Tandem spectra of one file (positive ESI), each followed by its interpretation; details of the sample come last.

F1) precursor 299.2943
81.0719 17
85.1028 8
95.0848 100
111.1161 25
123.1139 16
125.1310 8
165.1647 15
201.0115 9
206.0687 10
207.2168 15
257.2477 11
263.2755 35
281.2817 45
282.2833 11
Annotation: Peaks explained: 281.2817 C19H37O+, 95.0848 C7H11+. Ion formula C19H39O2+; adduct and structure open. (p = 0.99). tR 6.0 min.

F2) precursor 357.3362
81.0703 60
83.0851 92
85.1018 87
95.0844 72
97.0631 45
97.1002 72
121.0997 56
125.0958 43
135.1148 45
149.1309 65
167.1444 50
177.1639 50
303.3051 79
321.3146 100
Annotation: Fragment formulas: 321.3146 C22H41O+, 85.1018 C6H13+, 83.0851 C6H11+. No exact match. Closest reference: 16-hydroxypalmitic acid, O=C(O)CCCCCCCCCCCCCCCO ([M+H]+ 273.2424), shifted by +84.0939 (+C6H12). 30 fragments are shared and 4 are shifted. So [M+H]+ of C22H44O3. Treat the relationship as a lead only. tR 6.9 min.

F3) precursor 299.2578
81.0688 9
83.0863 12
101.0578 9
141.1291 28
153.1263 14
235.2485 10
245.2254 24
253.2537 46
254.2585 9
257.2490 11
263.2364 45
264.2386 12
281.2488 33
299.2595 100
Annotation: Ion formula C18H35O3+; adduct and structure open. (p = 0.99). tR 5.7 min.
Candidates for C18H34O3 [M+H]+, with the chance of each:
FA 18:1+1O, CCCCCCCCC1OC1CCCCCCCC(=O)O: 0.11
other: 0.89

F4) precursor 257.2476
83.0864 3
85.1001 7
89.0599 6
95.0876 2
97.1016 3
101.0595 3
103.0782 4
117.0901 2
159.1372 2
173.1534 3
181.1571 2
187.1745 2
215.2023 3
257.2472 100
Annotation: Main product ions: 173.1534 C10H21O2+, 97.1016 C7H13+, 85.1001 C6H13+, 83.0864 C6H11+. Ion formula C16H33O2+; adduct and structure open. Class: Fatty Acyls. (p = 1.00). tR 6.8 min.
Candidates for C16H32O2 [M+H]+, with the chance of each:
Methyl pentadecanoate, CCCCCCCCCCCCCCC(=O)OC: 0.21
Ethyl myristate, CCCCCCCCCCCCCC(=O)OCC: 0.10
Palmitic acid, CCCCCCCCCCCCCCCC(=O)O: 0.05
other: 0.64

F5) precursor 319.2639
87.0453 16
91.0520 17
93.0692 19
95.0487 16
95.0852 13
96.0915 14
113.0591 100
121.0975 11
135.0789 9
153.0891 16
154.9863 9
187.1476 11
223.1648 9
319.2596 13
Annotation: Ion formula C21H35O2+; adduct and structure open. (p = 0.92). tR 5.6 min.
Candidates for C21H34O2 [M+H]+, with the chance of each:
5alpha-pregnan-20beta-ol-3-one, CC(O)C1CCC2C3CCC4CC(=O)CCC4(C)C3CCC12C: 0.08
CCOC(=O)C=C(CC=C(C)C)CCC=C(C)CCC=C(C)C: 0.05
Pregn-4-ene-3,20-diol, CC(O)C1CCC2C3CCC4=CC(O)CCC4(C)C3CCC12C: 0.05
other: 0.82

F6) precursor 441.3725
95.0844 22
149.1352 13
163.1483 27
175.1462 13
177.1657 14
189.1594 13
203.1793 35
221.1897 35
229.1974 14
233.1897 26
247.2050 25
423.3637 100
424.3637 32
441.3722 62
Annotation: Main product ions: 423.3637 C30H47O+, 221.1897 C15H25O+, 203.1793 C15H23+. Ion formula C30H49O2+; adduct and structure open. Class: Prenol lipids. (p = 1.00). tR 5.6 min.

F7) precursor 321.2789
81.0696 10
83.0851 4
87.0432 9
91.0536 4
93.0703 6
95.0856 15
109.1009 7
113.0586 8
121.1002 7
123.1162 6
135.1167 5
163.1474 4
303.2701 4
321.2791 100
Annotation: Ion formula C21H37O2+; adduct and structure open. (p = 1.00). tR 5.8 min.

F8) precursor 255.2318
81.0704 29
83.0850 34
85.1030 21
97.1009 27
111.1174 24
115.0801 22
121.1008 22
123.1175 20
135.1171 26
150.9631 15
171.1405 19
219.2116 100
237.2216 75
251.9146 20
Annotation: Main product ions: 237.2216 C16H29O+, 219.2116 C16H27+, 135.1171 C10H15+, 97.1009 C7H13+, 83.0850 C6H11+, 81.0704 C6H9+. Ion formula C16H31O2+; adduct and structure open. (p = 1.00). tR 6.2 min.
